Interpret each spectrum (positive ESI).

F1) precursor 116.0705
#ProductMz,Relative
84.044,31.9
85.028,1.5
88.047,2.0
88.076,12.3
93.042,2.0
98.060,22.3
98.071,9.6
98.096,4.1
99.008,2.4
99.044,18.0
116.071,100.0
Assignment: Ion formula C5H10NO2+; adduct and structure open. (p = 1.00). Retention time: 0.4 min.
Peak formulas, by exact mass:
84.044 = C4H6NO+ (CH4O lost)
85.028 = C4H5O2+ (CH5N lost)
88.076 = C4H10NO+ (CO lost)
98.060 = C5H8NO+ (H2O lost)
99.044 = C5H7O2+ (NH3 lost)
116.071 = precursor

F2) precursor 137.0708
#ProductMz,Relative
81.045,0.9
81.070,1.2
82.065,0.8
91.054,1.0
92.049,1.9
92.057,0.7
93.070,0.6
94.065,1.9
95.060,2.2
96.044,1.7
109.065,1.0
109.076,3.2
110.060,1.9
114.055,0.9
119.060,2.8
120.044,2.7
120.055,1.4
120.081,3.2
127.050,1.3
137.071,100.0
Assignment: Ion formula C7H9N2O+; adduct and structure open. (p = 1.00). Retention time: 0.6 min.
Peak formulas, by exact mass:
81.045 = C4H5N2+ (C3H4O lost)
81.070 = C6H9+ (CN2O lost)
82.065 = C5H8N+ (C2HNO lost)
92.049 = C6H6N+ (CH3NO lost)
94.065 = C6H8N+ (HNCO lost)
95.060 = C5H7N2+ (C2H2O lost)
96.044 = C5H6NO+ (C2H3N lost)
109.076 = C6H9N2+ (CO lost)
110.060 = C6H8NO+ (HCN lost)
119.060 = C7H7N2+ (H2O lost)
120.044 = C7H6NO+ (NH3 lost)
137.071 = precursor

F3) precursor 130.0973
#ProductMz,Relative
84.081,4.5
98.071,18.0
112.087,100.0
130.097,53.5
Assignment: Ion formula C5H12N3O+; adduct and structure open. (p = 1.00). Retention time: 0.3 min.
Candidates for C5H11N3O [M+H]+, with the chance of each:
4-guanidinobutanal, N=C(N)NCCCC=O 0.25
2-hydroxypyrrolidine-1-carboximidamide, N=C(N)N1CCCC1O 0.09
CN1C(N)=NCCC1O (in silico) 0.04
2-(4,5-dihydro-1H-imidazol-2-ylamino)ethanol, OCCNC1=NCCN1 0.04
2-(2-amino-4,5-dihydroimidazol-1-yl)ethanol, NC1=NCCN1CCO 0.04
not listed 0.54
Peak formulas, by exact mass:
98.071 = C4H8N3+ (CH4O lost)
112.087 = C5H10N3+ (H2O lost)
130.097 = precursor

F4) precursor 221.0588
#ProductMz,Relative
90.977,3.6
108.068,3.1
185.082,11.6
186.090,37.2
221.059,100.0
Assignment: Ion C10H10ClN4+, likely [M+H]+ of C10H9ClN4; structure open. (p = 0.98). Retention time: 0.7 min.
Candidates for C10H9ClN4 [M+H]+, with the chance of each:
4-N-(6-chloropyridazin-3-yl)benzene-1,4-diamine, Nc1ccc(Nc2ccc(Cl)nn2)cc1 0.15
4-N-(5-chloropyrimidin-2-yl)benzene-1,4-diamine, Nc1ccc(Nc2ncc(Cl)cn2)cc1 0.04
Nc1ccc(Nc2nccc(Cl)n2)cc1 (in silico) 0.03
not listed 0.78
Peak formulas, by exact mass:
185.082 = C10H9N4+ (HCl lost)
186.090 = C10H10N4+•
221.059 = precursor

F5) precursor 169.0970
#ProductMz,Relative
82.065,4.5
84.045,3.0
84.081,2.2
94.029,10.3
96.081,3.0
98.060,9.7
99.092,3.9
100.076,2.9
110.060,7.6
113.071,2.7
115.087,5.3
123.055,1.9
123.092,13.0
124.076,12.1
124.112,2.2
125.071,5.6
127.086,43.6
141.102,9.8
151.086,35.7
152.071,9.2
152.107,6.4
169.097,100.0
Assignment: Ion formula C8H13N2O2+; adduct and structure open. (p = 1.00). Retention time: 0.6 min.
Peak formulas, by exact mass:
82.065 = C5H8N+ (C3H5NO2 lost)
84.045 = C4H6NO+ (C4H7NO lost)
84.081 = C5H10N+ (C3H3NO2 lost)
94.029 = C5H4NO+ (C3H9NO lost)
96.081 = C6H10N+ (C2H3NO2 lost)
98.060 = C5H8NO+ (C3H5NO lost)
99.092 = C5H11N2+ (C3H2O2 lost)
100.076 = C5H10NO+ (C3H3NO lost)
110.060 = C6H8NO+ (C2H5NO lost)
113.071 = C5H9N2O+ (C3H4O lost)
115.087 = C5H11N2O+ (C3H2O lost)
123.055 = C6H7N2O+ (C2H6O lost)
123.092 = C7H11N2+ (CH2O2 lost)
124.076 = C7H10NO+ (CH3NO lost)
125.071 = C6H9N2O+ (C2H4O lost)
127.086 = C6H11N2O+ (C2H2O lost)
141.102 = C7H13N2O+ (CO lost)
151.086 = C8H11N2O+ (H2O lost)
152.071 = C8H10NO2+ (NH3 lost)
169.097 = precursor

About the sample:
Organism: Homo sapiens
Mass spectrometer: Q Exactive
Study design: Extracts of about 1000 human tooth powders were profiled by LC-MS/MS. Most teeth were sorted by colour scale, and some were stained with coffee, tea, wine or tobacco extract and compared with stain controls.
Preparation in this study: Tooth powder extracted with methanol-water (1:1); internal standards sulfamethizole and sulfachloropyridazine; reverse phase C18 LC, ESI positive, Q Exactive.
Run details: extract: methanol-water (1:1); method: C18 reverse phase, ESI positive, Q Exactive; material: tooth powder; clinical group: no disease reported
Title: phase2 1000 teeth
